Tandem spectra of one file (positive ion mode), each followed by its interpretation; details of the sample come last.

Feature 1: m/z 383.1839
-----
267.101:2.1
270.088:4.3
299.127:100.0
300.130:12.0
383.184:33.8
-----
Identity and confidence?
Ion formula probably C23H27O5+. Elutes at 493 s.
Annotated peaks: 383.184 precursor; 299.127 C18H19O4+ (loss of C5H8O)

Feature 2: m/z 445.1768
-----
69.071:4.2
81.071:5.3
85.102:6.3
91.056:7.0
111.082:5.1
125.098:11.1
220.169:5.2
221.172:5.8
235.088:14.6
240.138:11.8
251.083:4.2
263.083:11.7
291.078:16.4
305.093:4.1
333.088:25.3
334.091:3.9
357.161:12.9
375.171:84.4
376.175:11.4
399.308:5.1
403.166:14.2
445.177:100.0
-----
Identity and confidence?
Unknown. Elutes at 493 s.

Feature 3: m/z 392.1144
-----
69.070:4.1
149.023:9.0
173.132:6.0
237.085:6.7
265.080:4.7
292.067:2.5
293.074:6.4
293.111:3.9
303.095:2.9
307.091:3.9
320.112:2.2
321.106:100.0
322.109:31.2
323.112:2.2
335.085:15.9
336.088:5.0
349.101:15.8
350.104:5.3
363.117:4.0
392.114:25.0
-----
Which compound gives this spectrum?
Unassigned. Elutes at 502 s.

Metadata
Organism: Alternaria
Mass spectrometer: Q Exactive
Preparation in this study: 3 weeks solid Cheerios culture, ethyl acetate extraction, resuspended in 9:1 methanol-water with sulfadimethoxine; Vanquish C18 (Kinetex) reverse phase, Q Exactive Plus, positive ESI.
Material: fungal culture extract
Time: 3 weeks
Method: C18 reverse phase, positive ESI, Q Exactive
Extract: ethyl acetate
Study: Chemical and Genetic Fungal Diversity
